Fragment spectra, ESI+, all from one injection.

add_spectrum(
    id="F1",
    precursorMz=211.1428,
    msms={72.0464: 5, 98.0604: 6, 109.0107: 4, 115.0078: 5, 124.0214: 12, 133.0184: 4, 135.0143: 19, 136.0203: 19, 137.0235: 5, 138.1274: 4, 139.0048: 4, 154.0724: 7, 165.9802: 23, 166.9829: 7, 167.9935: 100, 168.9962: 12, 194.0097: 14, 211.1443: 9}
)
Unknown. It comes off at 402 s.

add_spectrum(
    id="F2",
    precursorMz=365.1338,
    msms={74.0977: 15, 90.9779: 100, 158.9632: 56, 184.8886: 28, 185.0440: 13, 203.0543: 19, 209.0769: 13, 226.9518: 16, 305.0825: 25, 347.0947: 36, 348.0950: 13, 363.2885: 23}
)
Unassigned. It comes off at 727 s.

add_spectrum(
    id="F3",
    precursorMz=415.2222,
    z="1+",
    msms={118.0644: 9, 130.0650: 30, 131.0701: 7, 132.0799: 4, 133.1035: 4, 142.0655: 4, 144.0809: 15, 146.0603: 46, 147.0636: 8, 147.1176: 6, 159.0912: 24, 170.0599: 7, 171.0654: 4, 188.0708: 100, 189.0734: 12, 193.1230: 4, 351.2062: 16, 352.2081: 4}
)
Likely formula C23H30N2O5 ([M+H]+, ion C23H31N2O5+). Likely class: Carboxylic acids and derivatives. (p = 0.97). It comes off at 329 s.
Annotated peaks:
- 118.0644 C8H8N+
- 130.0650 C9H8N+
- 144.0809 C10H10N+
- 146.0603 C9H8NO+
- 147.1176 C11H15+
- 159.0912 C10H11N2+
- 170.0599 C11H8NO+
- 188.0708 C11H10NO2+
- 193.1230 C12H17O2+

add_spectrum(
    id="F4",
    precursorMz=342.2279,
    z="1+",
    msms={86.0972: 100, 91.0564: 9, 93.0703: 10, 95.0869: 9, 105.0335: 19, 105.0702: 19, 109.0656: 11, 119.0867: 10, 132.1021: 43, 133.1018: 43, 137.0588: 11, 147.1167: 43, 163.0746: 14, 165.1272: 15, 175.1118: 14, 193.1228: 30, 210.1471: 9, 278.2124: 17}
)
Likely formula C18H31NO5 ([M+H]+, ion C18H32NO5+). Likely class: Carboxylic acids and derivatives. (p = 0.95). It comes off at 324 s.
Annotated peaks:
- 86.0972 C5H12N+
- 93.0703 C7H9+
- 105.0335 C7H5O+
- 105.0702 C8H9+
- 109.0656 C7H9O+
- 119.0867 C9H11+
- 132.1021 C6H14NO2+
- 133.1018 C10H13+
- 147.1167 C11H15+
- 165.1272 C11H17O+
- 175.1118 C12H15O+
- 193.1228 C12H17O2+
- 278.2124 C17H28NO2+

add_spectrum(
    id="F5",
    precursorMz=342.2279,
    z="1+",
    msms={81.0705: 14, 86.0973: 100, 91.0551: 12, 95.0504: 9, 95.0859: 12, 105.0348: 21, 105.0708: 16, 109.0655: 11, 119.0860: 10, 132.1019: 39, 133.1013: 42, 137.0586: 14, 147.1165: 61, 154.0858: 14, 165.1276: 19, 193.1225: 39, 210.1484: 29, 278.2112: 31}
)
Likely formula C18H31NO5 ([M+H]+, ion C18H32NO5+). Likely class: Carboxylic acids and derivatives. (p = 0.95). It comes off at 345 s.
Annotated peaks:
- 81.0705 C6H9+
- 86.0973 C5H12N+
- 91.0551 C7H7+
- 95.0504 C6H7O+
- 95.0859 C7H11+
- 105.0708 C8H9+
- 109.0655 C7H9O+
- 119.0860 C9H11+
- 132.1019 C6H14NO2+
- 133.1013 C10H13+
- 147.1165 C11H15+
- 154.0858 C8H12NO2+
- 165.1276 C11H17O+
- 193.1225 C12H17O2+
- 278.2112 C17H28NO2+

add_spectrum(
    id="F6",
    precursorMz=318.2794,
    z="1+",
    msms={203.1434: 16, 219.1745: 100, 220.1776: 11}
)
Ion formula C21H36NO+; adduct and structure open. (p = 1.00). It comes off at 317 s.
Annotated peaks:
- 203.1434 C14H19O+
- 219.1745 C15H23O+

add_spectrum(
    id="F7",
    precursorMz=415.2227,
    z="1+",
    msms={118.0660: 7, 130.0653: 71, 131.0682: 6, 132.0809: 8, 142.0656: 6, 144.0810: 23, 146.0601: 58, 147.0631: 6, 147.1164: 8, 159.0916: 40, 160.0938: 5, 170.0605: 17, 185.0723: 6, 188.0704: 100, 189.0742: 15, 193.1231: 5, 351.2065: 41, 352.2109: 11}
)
Likely formula C23H30N2O5 ([M+H]+, ion C23H31N2O5+). Likely class: Carboxylic acids and derivatives. (p = 0.97). It comes off at 332 s.
Annotated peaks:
- 118.0660 C8H8N+
- 130.0653 C9H8N+
- 132.0809 C9H10N+
- 142.0656 C10H8N+
- 144.0810 C10H10N+
- 146.0601 C9H8NO+
- 147.1164 C11H15+
- 159.0916 C10H11N2+
- 170.0605 C11H8NO+
- 185.0723 C11H9N2O+
- 188.0704 C11H10NO2+
- 193.1231 C12H17O2+
- 351.2065 C22H27N2O2+

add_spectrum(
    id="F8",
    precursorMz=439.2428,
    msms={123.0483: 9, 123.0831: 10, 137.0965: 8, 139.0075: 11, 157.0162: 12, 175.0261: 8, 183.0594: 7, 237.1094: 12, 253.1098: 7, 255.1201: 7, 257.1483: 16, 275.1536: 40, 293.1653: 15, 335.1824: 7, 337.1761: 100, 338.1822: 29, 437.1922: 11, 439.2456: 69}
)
No confident match or formula. It comes off at 418 s.

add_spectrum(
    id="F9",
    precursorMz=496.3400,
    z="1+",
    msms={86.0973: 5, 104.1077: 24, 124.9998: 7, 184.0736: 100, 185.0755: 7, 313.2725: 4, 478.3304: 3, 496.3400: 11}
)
Lipid: LPC 16:0 (C24H50NO7P, [M+H]+). It comes off at 391 s.
Annotated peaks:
- 86.0973 C5H12N+
- 104.1077 C5H14NO+
- 124.9998 C2H6O4P+
- 184.0736 C5H15NO4P+
- 496.3400 C24H51NO7P+ precursor

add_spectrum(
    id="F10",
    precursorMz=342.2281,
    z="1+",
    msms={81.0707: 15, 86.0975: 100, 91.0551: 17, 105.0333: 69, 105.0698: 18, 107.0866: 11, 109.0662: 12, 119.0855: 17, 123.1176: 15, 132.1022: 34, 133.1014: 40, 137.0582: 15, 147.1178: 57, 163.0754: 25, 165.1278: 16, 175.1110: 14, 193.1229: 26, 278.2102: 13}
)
Likely formula C18H31NO5 ([M+H]+, ion C18H32NO5+). Likely class: Carboxylic acids and derivatives. (p = 0.94). It comes off at 319 s.
Annotated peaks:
- 81.0707 C6H9+
- 86.0975 C5H12N+
- 91.0551 C7H7+
- 105.0333 C7H5O+
- 105.0698 C8H9+
- 107.0866 C8H11+
- 119.0855 C9H11+
- 123.1176 C9H15+
- 132.1022 C6H14NO2+
- 133.1014 C10H13+
- 147.1178 C11H15+
- 163.0754 C10H11O2+
- 165.1278 C11H17O+
- 193.1229 C12H17O2+

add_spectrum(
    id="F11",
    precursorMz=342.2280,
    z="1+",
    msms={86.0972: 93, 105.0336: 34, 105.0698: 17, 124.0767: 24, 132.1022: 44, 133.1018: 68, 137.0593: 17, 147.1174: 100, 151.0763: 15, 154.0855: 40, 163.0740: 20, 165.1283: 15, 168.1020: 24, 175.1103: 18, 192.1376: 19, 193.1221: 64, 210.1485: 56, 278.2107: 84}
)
Likely formula C18H31NO5 ([M+H]+, ion C18H32NO5+). Likely class: Carboxylic acids and derivatives. (p = 0.95). It comes off at 328 s.
Annotated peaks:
- 86.0972 C5H12N+
- 105.0336 C7H5O+
- 105.0698 C8H9+
- 124.0767 C7H10NO+
- 132.1022 C6H14NO2+
- 133.1018 C10H13+
- 137.0593 C8H9O2+
- 147.1174 C11H15+
- 151.0763 C9H11O2+
- 165.1283 C11H17O+
- 168.1020 C9H14NO2+
- 193.1221 C12H17O2+
- 210.1485 C12H20NO2+

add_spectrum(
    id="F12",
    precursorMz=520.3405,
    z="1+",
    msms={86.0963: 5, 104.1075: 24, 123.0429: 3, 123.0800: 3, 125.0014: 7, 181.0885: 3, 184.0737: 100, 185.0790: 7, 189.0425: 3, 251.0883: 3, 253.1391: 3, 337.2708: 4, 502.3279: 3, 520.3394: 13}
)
[M+H]+ of LPC 18:2, C26H50NO7P (rule-based lipid annotation). It comes off at 380 s.
Annotated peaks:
- 86.0963 C5H12N+
- 104.1075 C5H14NO+
- 184.0737 C5H15NO4P+
- 520.3394 C26H51NO7P+ precursor

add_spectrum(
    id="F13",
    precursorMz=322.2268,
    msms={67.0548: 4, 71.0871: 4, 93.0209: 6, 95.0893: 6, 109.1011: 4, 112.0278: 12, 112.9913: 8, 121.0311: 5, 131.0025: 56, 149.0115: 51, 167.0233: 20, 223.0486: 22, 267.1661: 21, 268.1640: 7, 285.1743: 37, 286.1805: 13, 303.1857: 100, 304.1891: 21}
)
No annotation. It comes off at 430 s.

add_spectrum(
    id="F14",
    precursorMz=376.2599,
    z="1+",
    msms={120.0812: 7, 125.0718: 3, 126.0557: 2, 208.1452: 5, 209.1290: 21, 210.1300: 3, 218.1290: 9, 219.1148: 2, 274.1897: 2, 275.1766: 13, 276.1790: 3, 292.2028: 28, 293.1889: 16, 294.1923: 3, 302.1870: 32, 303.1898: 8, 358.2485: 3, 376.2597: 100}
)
Ion formula C21H34N3O3+; adduct and structure open. Likely class: Benzene and substituted derivatives. (p = 0.94). It comes off at 333 s.
Annotated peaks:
- 120.0812 C8H10N+
- 125.0718 C6H9N2O+
- 126.0557 C6H8NO2+
- 208.1452 C11H18N3O+
- 209.1290 C11H17N2O2+
- 218.1290 C12H16N3O+
- 275.1766 C16H23N2O2+
- 292.2028 C16H26N3O2+
- 293.1889 C19H23N3+•
- 302.1870 C17H24N3O2+
- 376.2597 C21H34N3O3+ precursor

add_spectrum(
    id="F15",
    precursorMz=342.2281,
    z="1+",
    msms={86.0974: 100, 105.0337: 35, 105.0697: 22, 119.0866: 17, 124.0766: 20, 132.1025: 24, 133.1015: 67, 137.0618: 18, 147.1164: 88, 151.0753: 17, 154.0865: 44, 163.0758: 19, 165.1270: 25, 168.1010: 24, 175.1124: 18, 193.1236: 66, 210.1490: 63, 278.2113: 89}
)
Likely formula C18H31NO5 ([M+H]+, ion C18H32NO5+). Likely class: Carboxylic acids and derivatives. (p = 0.95). It comes off at 327 s.
Annotated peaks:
- 86.0974 C5H12N+
- 105.0337 C7H5O+
- 105.0697 C8H9+
- 119.0866 C9H11+
- 124.0766 C7H10NO+
- 132.1025 C6H14NO2+
- 133.1015 C10H13+
- 147.1164 C11H15+
- 151.0753 C9H11O2+
- 154.0865 C8H12NO2+
- 163.0758 C10H11O2+
- 165.1270 C11H17O+
- 175.1124 C12H15O+
- 193.1236 C12H17O2+
- 210.1490 C12H20NO2+
- 278.2113 C17H28NO2+

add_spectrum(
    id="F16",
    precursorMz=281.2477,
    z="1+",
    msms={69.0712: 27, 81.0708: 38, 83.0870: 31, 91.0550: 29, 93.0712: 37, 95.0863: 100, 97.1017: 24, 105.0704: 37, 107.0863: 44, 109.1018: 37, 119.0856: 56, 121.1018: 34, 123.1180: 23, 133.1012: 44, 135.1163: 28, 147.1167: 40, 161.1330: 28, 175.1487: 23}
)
Ion formula C18H33O2+; adduct and structure open. Likely class: Fatty Acyls. (p = 1.00). It comes off at 482 s.
Annotated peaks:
- 81.0708 C6H9+
- 91.0550 C7H7+
- 95.0863 C7H11+
- 97.1017 C7H13+
- 105.0704 C8H9+
- 107.0863 C8H11+
- 109.1018 C8H13+
- 119.0856 C9H11+
- 121.1018 C9H13+
- 123.1180 C9H15+
- 133.1012 C10H13+
- 135.1163 C10H15+
- 147.1167 C11H15+

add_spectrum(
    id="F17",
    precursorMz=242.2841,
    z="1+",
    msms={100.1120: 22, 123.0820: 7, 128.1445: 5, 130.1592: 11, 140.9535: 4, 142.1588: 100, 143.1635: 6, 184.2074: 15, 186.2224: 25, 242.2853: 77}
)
Best structure, with high confidence: Tetrabutylammonium, CCCC[N+](CCCC)(CCCC)CCCC (C16H36N, [M]+). Likely class: Organonitrogen compounds. (p = 0.97). It comes off at 730 s.
Possible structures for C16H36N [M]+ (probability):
- Tetrabutylammonium, CCCC[N+](CCCC)(CCCC)CCCC (0.97)
- something else (0.03)
Annotated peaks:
- 100.1120 C6H14N+
- 128.1445 C8H18N+
- 130.1592 C8H20N+
- 142.1588 C9H20N+
- 186.2224 C12H28N+
- 242.2853 C16H36N+ precursor

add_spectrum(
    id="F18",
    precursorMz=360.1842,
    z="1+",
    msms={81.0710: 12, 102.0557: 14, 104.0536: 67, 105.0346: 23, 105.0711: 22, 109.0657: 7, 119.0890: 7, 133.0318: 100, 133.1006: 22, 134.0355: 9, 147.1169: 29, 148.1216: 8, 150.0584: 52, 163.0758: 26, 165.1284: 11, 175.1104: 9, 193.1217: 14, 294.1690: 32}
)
Likely formula C17H29NO5S ([M+H]+, ion C17H30NO5S+). Likely class: Carboxylic acids and derivatives. (p = 0.98). It comes off at 325 s.
Annotated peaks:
- 81.0710 C6H9+
- 102.0557 C4H8NO2+
- 104.0536 C4H10NS+
- 105.0346 C7H5O+
- 105.0711 C8H9+
- 109.0657 C7H9O+
- 119.0890 C6H15S+
- 133.0318 C5H9O2S+
- 133.1006 C10H13+
- 147.1169 C11H15+
- 150.0584 C5H12NO2S+
- 163.0758 C10H11O2+
- 165.1284 C11H17O+

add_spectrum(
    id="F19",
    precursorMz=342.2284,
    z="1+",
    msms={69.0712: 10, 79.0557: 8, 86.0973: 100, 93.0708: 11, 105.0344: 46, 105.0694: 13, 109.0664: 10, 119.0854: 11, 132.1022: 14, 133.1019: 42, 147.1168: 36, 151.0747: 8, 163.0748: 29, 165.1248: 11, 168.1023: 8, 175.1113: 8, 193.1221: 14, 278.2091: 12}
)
Likely formula C18H31NO5 ([M+H]+, ion C18H32NO5+). Likely class: Carboxylic acids and derivatives. (p = 0.93). It comes off at 320 s.
Annotated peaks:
- 86.0973 C5H12N+
- 93.0708 C7H9+
- 105.0344 C7H5O+
- 105.0694 C8H9+
- 119.0854 C9H11+
- 132.1022 C6H14NO2+
- 133.1019 C10H13+
- 147.1168 C11H15+
- 163.0748 C10H11O2+
- 168.1023 C9H14NO2+
- 175.1113 C12H15O+
- 193.1221 C12H17O2+

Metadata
Source: Homo sapiens
Instrument: maXis
Study design: Preterm infants born to mothers with or without a history of asthma were followed in the NICU. Stool (FS) and breast milk feed (BMS) samples were profiled by untargeted LC-MS/MS to compare metabolomes between maternal asthma and control groups over the first weeks of life.
Sample metadata: method: C18 RP-UHPLC, positive mode, Bruker maXis; clinical group: preterm infant; material: milk feed
Study: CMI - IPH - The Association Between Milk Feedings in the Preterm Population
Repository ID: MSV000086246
